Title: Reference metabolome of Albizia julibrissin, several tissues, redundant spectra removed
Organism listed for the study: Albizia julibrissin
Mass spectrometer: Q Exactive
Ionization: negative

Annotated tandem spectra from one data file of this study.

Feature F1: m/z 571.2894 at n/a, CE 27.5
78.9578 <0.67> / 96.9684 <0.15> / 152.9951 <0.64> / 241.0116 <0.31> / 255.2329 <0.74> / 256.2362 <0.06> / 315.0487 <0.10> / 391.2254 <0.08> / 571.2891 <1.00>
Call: Lipid: LPI 16:0 (C25H49O12P, [M-H]-). Branching and the place of the chain on the backbone are not determined.
Annotated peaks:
571.2891 C25H48O12P- precursor
391.2254 C19H36O6P-
315.0487 C9H16O10P-
255.2329 C16H31O2-
241.0116 C6H10O8P-
152.9951 C3H6O5P-

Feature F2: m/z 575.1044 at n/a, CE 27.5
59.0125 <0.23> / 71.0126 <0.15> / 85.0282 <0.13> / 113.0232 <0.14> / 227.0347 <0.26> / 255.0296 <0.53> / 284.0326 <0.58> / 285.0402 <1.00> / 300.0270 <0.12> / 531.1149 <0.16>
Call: Ion C26H23O15-, likely [M-H]- of C26H24O15; structure open. Class: Flavonoids.
Annotated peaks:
531.1149 C25H23O13-
300.0270 C15H8O7-•
285.0402 C15H9O6-
284.0326 C15H8O6-•
227.0347 C13H7O4-

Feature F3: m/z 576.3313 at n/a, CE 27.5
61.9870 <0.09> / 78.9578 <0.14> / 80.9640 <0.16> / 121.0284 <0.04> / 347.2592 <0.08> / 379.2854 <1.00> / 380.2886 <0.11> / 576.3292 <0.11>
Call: Ion C28H51NO9P-, likely [M-H]- of C28H52NO9P; structure open.
Annotated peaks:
576.3292 C28H51NO9P- precursor
379.2854 C23H39O4-
347.2592 C22H35O3-

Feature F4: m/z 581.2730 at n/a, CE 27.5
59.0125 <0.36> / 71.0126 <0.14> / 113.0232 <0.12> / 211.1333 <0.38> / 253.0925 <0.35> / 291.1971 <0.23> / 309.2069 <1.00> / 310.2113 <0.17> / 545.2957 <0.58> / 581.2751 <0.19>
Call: Ion C27H46ClO11-, likely [M+Cl]- of C27H46O11; structure open.
Annotated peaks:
581.2751 C27H46ClO11- precursor
545.2957 C27H45O11-
309.2069 C18H29O4-
291.1971 C18H27O3-
253.0925 C9H17O8-
211.1333 C12H19O3-

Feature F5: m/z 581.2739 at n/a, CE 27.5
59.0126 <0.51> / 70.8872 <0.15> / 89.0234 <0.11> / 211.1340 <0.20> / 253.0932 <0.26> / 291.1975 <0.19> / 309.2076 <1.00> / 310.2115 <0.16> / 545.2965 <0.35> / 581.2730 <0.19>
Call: Ion C27H46ClO11-, likely [M+Cl]- of C27H46O11; structure open.
Annotated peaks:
581.2730 C27H46ClO11- precursor
545.2965 C27H45O11-
309.2076 C18H29O4-
291.1975 C18H27O3-
253.0932 C9H17O8-
211.1340 C12H19O3-

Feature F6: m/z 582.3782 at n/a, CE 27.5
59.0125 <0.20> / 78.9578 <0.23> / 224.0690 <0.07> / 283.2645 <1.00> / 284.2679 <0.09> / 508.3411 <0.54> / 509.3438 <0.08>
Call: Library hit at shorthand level: LPC 18:0 | C26H54NO7P | [M+CH3COO]-. (lysophosphatidylcholine).
Annotated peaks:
508.3411 C25H51NO7P-
283.2645 C18H35O2-
224.0690 C7H15NO5P-

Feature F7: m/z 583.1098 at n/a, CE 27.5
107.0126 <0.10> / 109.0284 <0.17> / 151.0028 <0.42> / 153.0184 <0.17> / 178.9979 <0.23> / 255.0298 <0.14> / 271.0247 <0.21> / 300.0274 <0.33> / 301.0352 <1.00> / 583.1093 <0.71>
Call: Ion C28H23O14-, likely [M-H]- of C28H24O14; structure open. Class: Flavonoids.
Annotated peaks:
583.1093 C28H23O14- precursor
301.0352 C15H9O7-
300.0274 C15H8O7-•
Candidates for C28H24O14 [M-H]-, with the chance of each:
quercetin 3-(6''-p-hydroxybenzoylgalactoside), O=C(OCC1OC(Oc2c(-c3ccc(O)c(O)c3)oc3cc(O)cc(O)c3c2=O)C(O)C(O)C1O)c1ccc(O)cc1, p=0.14
O=C(OC1C(Oc2c(-c3ccc(O)c(O)c3)oc3cc(O)cc(O)c3c2=O)OC(CO)C(O)C1O)c1ccc(O)cc1 (in silico), p=0.12
other, p=0.74

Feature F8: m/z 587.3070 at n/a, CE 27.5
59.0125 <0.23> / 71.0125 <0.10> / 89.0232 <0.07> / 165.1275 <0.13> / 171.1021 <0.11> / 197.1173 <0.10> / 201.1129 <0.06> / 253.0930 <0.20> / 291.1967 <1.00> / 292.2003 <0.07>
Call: Ion formula C29H47O12-; adduct and structure open. Class: Fatty Acyls.
Annotated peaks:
291.1967 C18H27O3-
253.0930 C9H17O8-
201.1129 C10H17O4-
171.1021 C9H15O3-
Candidates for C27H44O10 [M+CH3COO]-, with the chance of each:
CCC=CCC1C(=O)C=CC1CCCCCCCC(=O)OCC(O)COC1OC(CO)C(O)C(O)C1O, p=0.14
other, p=0.86

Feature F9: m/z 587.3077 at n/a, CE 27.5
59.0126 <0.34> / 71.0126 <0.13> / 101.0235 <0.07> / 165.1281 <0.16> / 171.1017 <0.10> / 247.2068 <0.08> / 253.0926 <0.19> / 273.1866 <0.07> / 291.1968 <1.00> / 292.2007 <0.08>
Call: Ion formula C29H47O12-; adduct and structure open.
Annotated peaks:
291.1968 C18H27O3-
273.1866 C18H25O2-
253.0926 C9H17O8-
247.2068 C17H27O-
165.1281 C11H17O-
Candidates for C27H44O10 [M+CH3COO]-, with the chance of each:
CCC=CCC1C(=O)C=CC1CCCCCCCC(=O)OCC(O)COC1OC(CO)C(O)C(O)C1O, p=0.14
other, p=0.86

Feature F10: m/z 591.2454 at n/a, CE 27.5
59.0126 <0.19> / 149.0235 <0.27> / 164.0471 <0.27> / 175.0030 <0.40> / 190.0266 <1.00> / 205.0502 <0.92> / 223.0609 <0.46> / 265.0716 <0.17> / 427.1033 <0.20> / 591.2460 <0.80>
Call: Ion C30H39O12-, likely [M-H]- of C30H40O12; structure open.
Annotated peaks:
591.2460 C30H39O12- precursor
265.0716 C13H13O6-
223.0609 C11H11O5-
205.0502 C11H9O4-
190.0266 C10H6O4-•
164.0471 C9H8O3-•
149.0235 C8H5O3-

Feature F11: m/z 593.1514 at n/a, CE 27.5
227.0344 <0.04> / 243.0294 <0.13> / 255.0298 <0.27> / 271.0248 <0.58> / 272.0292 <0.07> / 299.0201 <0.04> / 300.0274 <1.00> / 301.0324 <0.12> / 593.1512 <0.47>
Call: quercetin-O-deoxyhexosyl-deoxyhexoside, CC1OC(OC2C(Oc3c(-c4ccc(O)c(O)c4)oc4cc(O)cc(O)c4c3=O)OC(C)C(O)C2O)C(O)C(O)C1O or a close isomer (C27H30O15, [M-H]-). Class: Flavonoids.
Annotated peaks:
593.1512 C27H29O15- precursor
300.0274 C15H8O7-•
243.0294 C13H7O5-
227.0344 C13H7O4-

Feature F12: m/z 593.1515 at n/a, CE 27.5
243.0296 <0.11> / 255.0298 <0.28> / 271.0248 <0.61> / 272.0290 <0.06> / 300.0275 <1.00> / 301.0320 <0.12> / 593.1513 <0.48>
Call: quercetin-O-deoxyhexosyl-deoxyhexoside, CC1OC(OC2C(Oc3c(-c4ccc(O)c(O)c4)oc4cc(O)cc(O)c4c3=O)OC(C)C(O)C2O)C(O)C(O)C1O or a close isomer (C27H30O15, [M-H]-). Class: Flavonoids.
Annotated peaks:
593.1513 C27H29O15- precursor
300.0275 C15H8O7-•
243.0296 C13H7O5-

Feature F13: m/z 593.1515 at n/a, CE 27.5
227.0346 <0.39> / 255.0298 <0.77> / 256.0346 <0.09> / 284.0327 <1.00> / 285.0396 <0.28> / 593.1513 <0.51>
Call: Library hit: kaempferol-3-O-rutinoside; C27H30O15; [M-H]-; CC1OC(OCC2OC(Oc3c(-c4ccc(O)cc4)oc4cc(O)cc(O)c4c3=O)C(O)C(O)C2O)C(O)C(O)C1O. Alternative with the same formula: Kaempferol-3-O-glucosyl(1-2)rhamnoside (CC1OC(Oc2c(-c3ccc(O)cc3)oc3cc(O)cc(O)c3c2=O)C(OC2OC(CO)C(O)C(O)C2O)C(O)C1O). (Phenylpropanoids and polyketides > Flavonoids).
Annotated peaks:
593.1513 C27H29O15- precursor
284.0327 C15H8O6-•
227.0346 C13H7O4-

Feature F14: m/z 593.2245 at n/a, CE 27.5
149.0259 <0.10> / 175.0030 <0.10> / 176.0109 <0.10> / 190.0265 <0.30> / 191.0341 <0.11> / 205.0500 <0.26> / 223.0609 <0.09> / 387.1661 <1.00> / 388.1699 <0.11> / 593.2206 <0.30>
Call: Ion formula C29H37O13-; adduct and structure open.
Annotated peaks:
593.2206 C29H37O13- precursor
387.1661 C18H27O9-
223.0609 C11H11O5-
205.0500 C11H9O4-
191.0341 C10H7O4-
190.0265 C10H6O4-•

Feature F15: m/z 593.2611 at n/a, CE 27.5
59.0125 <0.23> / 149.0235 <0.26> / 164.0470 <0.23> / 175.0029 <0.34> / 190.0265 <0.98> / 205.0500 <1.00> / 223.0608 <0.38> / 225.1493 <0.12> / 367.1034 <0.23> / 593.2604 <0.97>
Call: Ion C30H41O12-, likely [M-H]- of C30H42O12; structure open.
Annotated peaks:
593.2604 C30H41O12- precursor
367.1034 C17H19O9-
225.1493 C13H21O3-
223.0608 C11H11O5-
205.0500 C11H9O4-
190.0265 C10H6O4-•
164.0470 C9H8O3-•

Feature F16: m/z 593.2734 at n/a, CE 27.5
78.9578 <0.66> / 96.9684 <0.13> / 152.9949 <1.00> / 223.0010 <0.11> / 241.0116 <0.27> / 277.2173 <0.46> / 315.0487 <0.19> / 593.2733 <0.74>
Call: [M-H]- of LPI 18:3, C27H47O12P (rule-based lipid annotation). Double-bond position and branching are not determined.
Annotated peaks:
593.2733 C27H46O12P- precursor
315.0487 C9H16O10P-
277.2173 C18H29O2-
241.0116 C6H10O8P-
223.0010 C6H8O7P-

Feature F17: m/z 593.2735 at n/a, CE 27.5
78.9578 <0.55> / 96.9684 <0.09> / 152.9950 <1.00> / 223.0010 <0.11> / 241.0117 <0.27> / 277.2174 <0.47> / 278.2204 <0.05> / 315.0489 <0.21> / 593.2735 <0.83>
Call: Lipid: LPI 18:3 (C27H47O12P, [M-H]-). The chain is known only by its carbons and double bonds.
Annotated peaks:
593.2735 C27H46O12P- precursor
315.0489 C9H16O10P-
277.2174 C18H29O2-
241.0117 C6H10O8P-
223.0010 C6H8O7P-
152.9950 C3H6O5P-

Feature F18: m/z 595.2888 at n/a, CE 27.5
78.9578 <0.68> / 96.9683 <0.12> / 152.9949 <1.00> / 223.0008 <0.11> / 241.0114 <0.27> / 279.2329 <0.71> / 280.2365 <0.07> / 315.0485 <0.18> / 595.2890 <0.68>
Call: Level 3: LPI 18:2 | C27H49O12P | [M-H]-.
Annotated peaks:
595.2890 C27H48O12P- precursor
315.0485 C9H16O10P-
279.2329 C18H31O2-
241.0114 C6H10O8P-
223.0008 C6H8O7P-

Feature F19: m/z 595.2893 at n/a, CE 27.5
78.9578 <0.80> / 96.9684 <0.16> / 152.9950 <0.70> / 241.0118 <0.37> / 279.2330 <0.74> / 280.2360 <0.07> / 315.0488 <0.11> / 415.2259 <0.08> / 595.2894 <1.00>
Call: Level 3: LPI 18:2 | C27H49O12P | [M-H]-.
Annotated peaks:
595.2894 C27H48O12P- precursor
415.2259 C21H36O6P-
315.0488 C9H16O10P-
279.2330 C18H31O2-
241.0118 C6H10O8P-
152.9950 C3H6O5P-

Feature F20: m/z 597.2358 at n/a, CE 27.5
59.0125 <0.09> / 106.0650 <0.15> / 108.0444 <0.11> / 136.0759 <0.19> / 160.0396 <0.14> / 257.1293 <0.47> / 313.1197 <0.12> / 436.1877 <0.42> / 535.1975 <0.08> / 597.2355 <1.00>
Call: Ion formula C33H33N4O7-; adduct and structure open. Class: Tetrapyrroles and derivatives.
Annotated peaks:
597.2355 C33H33N4O7- precursor
535.1975 C31H27N4O5-
436.1877 C24H26N3O5-
313.1197 C17H17N2O4-
257.1293 C15H17N2O2-
160.0396 C9H6NO2-
136.0759 C6H8N4-•
108.0444 C4H4N4-•

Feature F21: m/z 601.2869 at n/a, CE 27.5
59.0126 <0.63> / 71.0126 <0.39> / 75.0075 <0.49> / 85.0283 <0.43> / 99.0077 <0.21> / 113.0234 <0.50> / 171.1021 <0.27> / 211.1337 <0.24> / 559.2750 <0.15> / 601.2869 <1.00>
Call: Unassigned.

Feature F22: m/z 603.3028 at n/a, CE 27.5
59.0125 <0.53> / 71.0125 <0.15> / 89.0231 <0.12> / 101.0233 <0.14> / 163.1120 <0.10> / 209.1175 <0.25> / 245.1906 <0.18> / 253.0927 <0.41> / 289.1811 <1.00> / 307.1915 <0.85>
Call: Ion formula C29H47O13-; adduct and structure open.
Annotated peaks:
307.1915 C18H27O4-
289.1811 C18H25O3-
253.0927 C9H17O8-
245.1906 C17H25O-
209.1175 C12H17O3-

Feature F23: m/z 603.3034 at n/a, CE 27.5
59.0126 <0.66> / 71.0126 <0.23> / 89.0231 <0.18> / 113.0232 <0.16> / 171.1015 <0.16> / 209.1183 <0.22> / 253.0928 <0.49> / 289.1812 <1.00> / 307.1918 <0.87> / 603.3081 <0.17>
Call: Ion formula C29H47O13-; adduct and structure open.
Annotated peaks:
603.3081 C29H47O13- precursor
307.1918 C18H27O4-
289.1812 C18H25O3-
253.0928 C9H17O8-
209.1183 C12H17O3-

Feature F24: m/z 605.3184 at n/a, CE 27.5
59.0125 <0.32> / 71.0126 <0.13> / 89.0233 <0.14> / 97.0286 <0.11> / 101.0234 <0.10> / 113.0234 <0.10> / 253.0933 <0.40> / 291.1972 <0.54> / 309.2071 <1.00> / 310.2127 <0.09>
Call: Ion formula C29H49O13-; adduct and structure open.
Annotated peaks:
309.2071 C18H29O4-
291.1972 C18H27O3-
253.0933 C9H17O8-
97.0286 C5H5O2-

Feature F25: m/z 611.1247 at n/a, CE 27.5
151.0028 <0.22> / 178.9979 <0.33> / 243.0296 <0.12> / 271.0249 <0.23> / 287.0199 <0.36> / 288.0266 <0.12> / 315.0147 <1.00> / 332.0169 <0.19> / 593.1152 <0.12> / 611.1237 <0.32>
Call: Ion C26H27O17-, likely [M-H]- of C26H28O17; structure open.
Annotated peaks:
611.1237 C26H27O17- precursor
593.1152 C26H25O16-
332.0169 C15H8O9-•
243.0296 C13H7O5-

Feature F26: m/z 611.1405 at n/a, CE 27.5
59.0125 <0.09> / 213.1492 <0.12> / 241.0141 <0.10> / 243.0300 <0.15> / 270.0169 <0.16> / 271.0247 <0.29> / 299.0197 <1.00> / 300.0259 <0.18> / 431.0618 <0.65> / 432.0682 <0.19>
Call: Ion C30H27O14-, likely [M-H]- of C30H28O14; structure open.
Annotated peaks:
431.0618 C20H15O11-
243.0300 C13H7O5-

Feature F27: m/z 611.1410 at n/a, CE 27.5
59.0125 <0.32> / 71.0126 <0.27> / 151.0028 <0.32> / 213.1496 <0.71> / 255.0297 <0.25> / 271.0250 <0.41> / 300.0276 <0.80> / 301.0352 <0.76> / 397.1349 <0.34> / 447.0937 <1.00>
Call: Ion C30H27O14-, likely [M-H]- of C30H28O14; structure open. Class: Flavonoids.
Annotated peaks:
447.0937 C21H19O11-
301.0352 C15H9O7-
300.0276 C15H8O7-•

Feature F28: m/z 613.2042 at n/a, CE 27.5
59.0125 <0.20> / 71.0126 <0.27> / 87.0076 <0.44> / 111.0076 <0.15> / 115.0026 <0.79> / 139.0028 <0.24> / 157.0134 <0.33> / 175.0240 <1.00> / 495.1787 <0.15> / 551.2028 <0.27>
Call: Level 4: C32H31FN6O4S | [M-H]-.
Annotated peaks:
551.2028 C31H28FN6OS-
175.0240 C7H8FO2S-
157.0134 C7H6FOS-
115.0026 C5H4FS-
111.0076 C3HN3O2-•

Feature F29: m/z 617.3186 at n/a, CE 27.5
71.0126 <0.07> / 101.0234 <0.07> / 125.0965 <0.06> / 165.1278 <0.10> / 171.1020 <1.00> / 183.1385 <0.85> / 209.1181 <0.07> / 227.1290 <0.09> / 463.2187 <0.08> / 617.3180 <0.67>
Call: Ion C30H49O13-, likely [M-H]- of C30H50O13; structure open.
Annotated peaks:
617.3180 C30H49O13- precursor
463.2187 C21H35O11-
227.1290 C12H19O4-
209.1181 C12H17O3-
183.1385 C11H19O2-
171.1020 C9H15O3-
165.1278 C11H17O-
125.0965 C8H13O-

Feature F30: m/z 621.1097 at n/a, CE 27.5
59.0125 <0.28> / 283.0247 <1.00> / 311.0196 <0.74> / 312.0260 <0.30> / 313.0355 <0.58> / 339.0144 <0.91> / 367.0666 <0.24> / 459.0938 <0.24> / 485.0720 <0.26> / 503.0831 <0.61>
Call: Ion C27H25O17-, likely [M-H]- of C27H26O17; structure open.
Annotated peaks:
503.0831 C23H19O13-
485.0720 C23H17O12-
459.0938 C22H19O11-
367.0666 C16H15O10-
313.0355 C16H9O7-
